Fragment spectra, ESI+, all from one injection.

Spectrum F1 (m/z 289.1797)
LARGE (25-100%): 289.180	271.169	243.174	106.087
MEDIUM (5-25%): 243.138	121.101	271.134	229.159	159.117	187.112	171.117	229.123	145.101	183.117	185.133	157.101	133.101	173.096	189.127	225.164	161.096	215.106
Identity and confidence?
Fragment formulas: 271.169 C18H23O2+, 243.174 C17H23O+, 243.138 C16H19O2+, 121.101 C9H13+. Composition C18H25O3+; not identified further. (p = 0.99). Retention time: 8.9 min.

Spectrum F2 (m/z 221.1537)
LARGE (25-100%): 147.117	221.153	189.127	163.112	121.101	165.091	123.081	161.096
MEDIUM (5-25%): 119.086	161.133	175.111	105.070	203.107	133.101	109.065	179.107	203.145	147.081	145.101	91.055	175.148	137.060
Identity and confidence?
Assigned ions: 189.127 C13H17O+, 165.091 C10H13O2+, 163.112 C11H15O+, 147.117 C11H15+, 123.081 C8H11O+, 121.101 C9H13+. Composition C14H21O2+; not identified further. (p = 1.00). Retention time: 8.9 min.

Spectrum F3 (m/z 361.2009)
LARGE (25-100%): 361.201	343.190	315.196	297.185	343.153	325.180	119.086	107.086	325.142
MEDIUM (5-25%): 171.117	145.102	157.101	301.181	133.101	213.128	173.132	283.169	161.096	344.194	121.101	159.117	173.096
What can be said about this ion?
Main product ions: 343.190 C21H27O4+, 315.196 C20H27O3+. Composition C21H29O5+; not identified further. (p = 0.99). Retention time: 9.0 min.

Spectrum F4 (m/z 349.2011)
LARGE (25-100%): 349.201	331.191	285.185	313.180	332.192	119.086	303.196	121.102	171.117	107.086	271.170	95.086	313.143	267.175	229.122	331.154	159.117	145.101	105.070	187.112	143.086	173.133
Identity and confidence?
Composition C20H29O5+; not identified further. (p = 1.00). Retention time: 9.0 min.

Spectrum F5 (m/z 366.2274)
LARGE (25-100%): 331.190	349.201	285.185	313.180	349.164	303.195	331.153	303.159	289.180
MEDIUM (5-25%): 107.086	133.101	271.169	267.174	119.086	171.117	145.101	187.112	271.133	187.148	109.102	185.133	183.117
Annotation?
Assigned ions: 349.201 C20H29O5+, 331.190 C20H27O4+, 313.180 C20H25O3+, 285.185 C19H25O2+. Ion C20H32NO5+, likely [M+NH4]+ of C20H28O5; structure open. (p = 0.97). Retention time: 9.0 min.

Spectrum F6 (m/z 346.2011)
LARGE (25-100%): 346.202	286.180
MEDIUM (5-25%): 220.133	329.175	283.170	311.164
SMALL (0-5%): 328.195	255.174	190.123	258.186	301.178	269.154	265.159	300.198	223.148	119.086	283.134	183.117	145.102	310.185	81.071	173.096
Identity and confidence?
Composition C20H28NO4+; not identified further. (p = 1.00). Retention time: 9.0 min.

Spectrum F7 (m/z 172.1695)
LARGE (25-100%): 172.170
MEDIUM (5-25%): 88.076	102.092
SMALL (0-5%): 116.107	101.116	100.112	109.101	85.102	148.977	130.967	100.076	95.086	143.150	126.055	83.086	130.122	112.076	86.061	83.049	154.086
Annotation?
Main product ions: 116.107 C6H14NO+, 102.092 C5H12NO+, 100.112 C6H14N+, 88.076 C4H10NO+. Ion C10H22NO+, likely [M+H]+ of C10H21NO; structure open. (p = 0.96). Retention time: 9.0 min.
Candidates for C10H21NO [M+H]+, with the chance of each: Decanamide, CCCCCCCCCC(N)=O 0.12 | N,N-Dimethyloctanamide, CCCCCCCC(=O)N(C)C 0.07 | not listed 0.81

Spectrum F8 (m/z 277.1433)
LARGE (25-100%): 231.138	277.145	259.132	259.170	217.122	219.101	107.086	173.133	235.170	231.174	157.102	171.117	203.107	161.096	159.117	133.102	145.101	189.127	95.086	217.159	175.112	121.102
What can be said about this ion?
Peaks explained: 231.138 C15H19O2+, 219.101 C13H15O3+, 217.122 C14H17O2+. Composition C16H21O4+; not identified further. (p = 1.00). Retention time: 9.1 min.

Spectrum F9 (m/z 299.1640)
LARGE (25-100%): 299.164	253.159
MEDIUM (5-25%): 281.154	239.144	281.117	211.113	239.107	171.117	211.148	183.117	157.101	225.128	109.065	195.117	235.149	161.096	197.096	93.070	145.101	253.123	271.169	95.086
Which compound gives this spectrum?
Fragments: 281.154 C19H21O2+, 253.159 C18H21O+, 239.144 C17H19O+, 211.113 C15H15O+. Composition C19H23O3+; not identified further. (p = 1.00). Retention time: 9.1 min.

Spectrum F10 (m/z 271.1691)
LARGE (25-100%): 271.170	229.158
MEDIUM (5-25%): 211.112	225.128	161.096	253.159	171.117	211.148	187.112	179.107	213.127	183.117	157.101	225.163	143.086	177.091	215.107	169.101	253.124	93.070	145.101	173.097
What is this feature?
Assigned ions: 229.158 C16H21O+, 211.112 C15H15O+. Composition C18H23O2+; not identified further. (p = 1.00). Retention time: 9.1 min.

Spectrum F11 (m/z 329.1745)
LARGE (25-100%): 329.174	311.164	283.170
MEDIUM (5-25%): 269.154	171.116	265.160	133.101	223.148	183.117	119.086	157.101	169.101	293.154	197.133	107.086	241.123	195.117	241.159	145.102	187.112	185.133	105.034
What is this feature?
Peaks explained: 311.164 C20H23O3+, 283.170 C19H23O2+, 269.154 C18H21O2+, 265.160 C19H21O+, 171.116 C13H15+, 133.101 C10H13+. Composition C20H25O4+; not identified further. (p = 1.00). Retention time: 9.1 min.

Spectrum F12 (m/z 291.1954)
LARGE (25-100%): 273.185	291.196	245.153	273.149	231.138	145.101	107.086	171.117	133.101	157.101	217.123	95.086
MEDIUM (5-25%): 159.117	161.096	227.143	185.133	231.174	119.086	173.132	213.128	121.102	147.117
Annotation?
Fragments: 273.185 C18H25O2+, 231.138 C15H19O2+, 107.086 C8H11+. Composition C18H27O3+; not identified further. (p = 1.00). Retention time: 9.1 min.

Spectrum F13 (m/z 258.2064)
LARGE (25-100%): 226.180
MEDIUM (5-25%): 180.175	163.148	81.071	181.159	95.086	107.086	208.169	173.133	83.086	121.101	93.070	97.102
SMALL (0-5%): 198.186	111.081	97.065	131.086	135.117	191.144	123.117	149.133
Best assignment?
Fragment formulas: 226.180 C13H24NO2+, 180.175 C12H22N+, 163.148 C12H19+. Ion C14H28NO3+, likely [M+H]+ of C14H27NO3; structure open. Likely class: Fatty Acyls. (p = 0.99). Retention time: 9.1 min.
Candidates for C14H27NO3 [M+H]+, with the chance of each: COC(=O)CCCCCCCCCCCC(N)=O (in silico) 0.09 | 14-amino-14-oxotetradecanoic acid, NC(=O)CCCCCCCCCCCCC(=O)O (in silico) 0.03 | not listed 0.88

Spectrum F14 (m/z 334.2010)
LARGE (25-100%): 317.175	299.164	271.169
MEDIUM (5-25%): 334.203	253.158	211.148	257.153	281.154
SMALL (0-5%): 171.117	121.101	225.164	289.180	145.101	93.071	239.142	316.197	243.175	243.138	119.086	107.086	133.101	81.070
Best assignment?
Peaks explained: 317.175 C19H25O4+, 299.164 C19H23O3+. Ion C19H28NO4+, likely [M+NH4]+ of C19H24O4; structure open. (p = 0.99). Retention time: 9.1 min.

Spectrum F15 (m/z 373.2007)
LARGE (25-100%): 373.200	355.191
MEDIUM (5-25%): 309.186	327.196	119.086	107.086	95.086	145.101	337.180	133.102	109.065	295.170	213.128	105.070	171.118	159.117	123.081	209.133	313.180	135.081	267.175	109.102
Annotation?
Assigned ions: 355.191 C22H27O4+, 327.196 C21H27O3+, 309.186 C21H25O2+, 119.086 C9H11+, 107.086 C8H11+, 95.086 C7H11+. Composition C22H29O5+; not identified further. (p = 1.00). Retention time: 9.2 min.

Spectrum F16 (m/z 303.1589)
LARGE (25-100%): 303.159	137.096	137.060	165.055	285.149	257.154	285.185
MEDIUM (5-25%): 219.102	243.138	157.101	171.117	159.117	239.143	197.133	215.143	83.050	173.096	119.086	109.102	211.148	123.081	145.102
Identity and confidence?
Peaks explained: 285.149 C18H21O3+, 165.055 C9H9O3+, 137.096 C9H13O+, 137.060 C8H9O2+. Composition C18H23O4+; not identified further. (p = 1.00). Retention time: 9.2 min.

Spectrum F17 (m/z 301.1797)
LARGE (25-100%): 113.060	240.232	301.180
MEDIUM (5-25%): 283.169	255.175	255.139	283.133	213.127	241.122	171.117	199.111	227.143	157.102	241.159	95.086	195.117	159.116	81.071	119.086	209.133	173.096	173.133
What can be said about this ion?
Assigned ions: 283.169 C19H23O2+, 113.060 C6H9O2+. Composition C19H25O3+; not identified further. (p = 1.00). Retention time: 9.2 min.

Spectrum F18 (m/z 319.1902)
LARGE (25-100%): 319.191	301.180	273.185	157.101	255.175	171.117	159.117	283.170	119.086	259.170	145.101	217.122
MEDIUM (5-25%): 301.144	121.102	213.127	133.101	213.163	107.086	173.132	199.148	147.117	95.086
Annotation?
Peaks explained: 301.180 C19H25O3+, 273.185 C18H25O2+, 255.175 C18H23O+. Composition C19H27O4+; not identified further. (p = 1.00). Retention time: 9.3 min.

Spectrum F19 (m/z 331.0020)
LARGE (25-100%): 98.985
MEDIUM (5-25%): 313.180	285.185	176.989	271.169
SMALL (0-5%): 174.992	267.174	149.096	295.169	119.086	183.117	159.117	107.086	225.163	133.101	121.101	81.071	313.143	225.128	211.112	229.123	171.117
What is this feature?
Not annotated. Retention time: 9.3 min.

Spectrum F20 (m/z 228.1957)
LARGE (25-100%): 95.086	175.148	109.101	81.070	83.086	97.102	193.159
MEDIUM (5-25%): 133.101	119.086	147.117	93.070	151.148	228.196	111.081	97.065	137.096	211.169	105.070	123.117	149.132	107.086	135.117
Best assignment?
Assigned ions: 175.148 C13H19+, 95.086 C7H11+. Composition C13H26NO2+; not identified further. Likely class: Fatty Acyls. (p = 1.00). Retention time: 9.4 min.

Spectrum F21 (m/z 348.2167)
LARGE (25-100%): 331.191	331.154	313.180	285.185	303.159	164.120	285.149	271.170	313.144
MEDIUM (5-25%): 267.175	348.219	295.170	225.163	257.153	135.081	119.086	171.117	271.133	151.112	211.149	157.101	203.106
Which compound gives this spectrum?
Peaks explained: 331.191 C20H27O4+, 313.180 C20H25O3+, 303.159 C18H23O4+, 285.185 C19H25O2+, 285.149 C18H21O3+, 271.170 C18H23O2+. Ion C20H30NO4+, likely [M+NH4]+ of C20H26O4; structure open. (p = 0.97). Retention time: 9.4 min.

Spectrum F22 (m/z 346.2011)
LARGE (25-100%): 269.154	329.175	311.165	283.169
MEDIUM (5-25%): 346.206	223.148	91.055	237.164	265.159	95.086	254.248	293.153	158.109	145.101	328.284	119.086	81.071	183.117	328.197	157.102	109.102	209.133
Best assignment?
Ion C20H28NO4+, likely [M+NH4]+ of C20H24O4; structure open. (p = 0.95). Retention time: 9.5 min.

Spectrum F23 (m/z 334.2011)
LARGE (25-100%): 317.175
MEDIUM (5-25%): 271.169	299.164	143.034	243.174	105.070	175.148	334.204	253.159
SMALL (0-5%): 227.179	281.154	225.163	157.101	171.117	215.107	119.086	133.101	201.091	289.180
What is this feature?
Peaks explained: 317.175 C19H25O4+, 299.164 C19H23O3+, 271.169 C18H23O2+, 143.034 C6H7O4+. Ion C19H28NO4+, likely [M+NH4]+ of C19H24O4; structure open. (p = 0.99). Retention time: 9.5 min.

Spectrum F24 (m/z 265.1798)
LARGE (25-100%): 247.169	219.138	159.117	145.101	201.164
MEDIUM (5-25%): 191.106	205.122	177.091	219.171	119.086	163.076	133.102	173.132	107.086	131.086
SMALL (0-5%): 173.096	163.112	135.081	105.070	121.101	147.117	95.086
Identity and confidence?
Peaks explained: 247.169 C16H23O2+, 219.138 C14H19O2+. Composition C16H25O3+; not identified further. (p = 0.99). Retention time: 9.5 min.

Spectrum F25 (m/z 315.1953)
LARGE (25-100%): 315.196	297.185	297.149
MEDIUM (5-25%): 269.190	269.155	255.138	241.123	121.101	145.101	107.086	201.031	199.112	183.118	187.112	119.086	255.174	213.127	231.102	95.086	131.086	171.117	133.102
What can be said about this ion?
Assigned ions: 297.185 C20H25O2+, 269.190 C19H25O+, 269.155 C18H21O2+, 255.138 C17H19O2+. Composition C20H27O3+; not identified further. (p = 1.00). Retention time: 9.6 min.

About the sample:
Source given for the study: environmental samples
Acquired on: Q Exactive
Preparation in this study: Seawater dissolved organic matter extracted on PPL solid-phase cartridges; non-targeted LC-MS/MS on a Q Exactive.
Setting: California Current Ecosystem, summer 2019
Extract: PPL solid-phase extraction
Material: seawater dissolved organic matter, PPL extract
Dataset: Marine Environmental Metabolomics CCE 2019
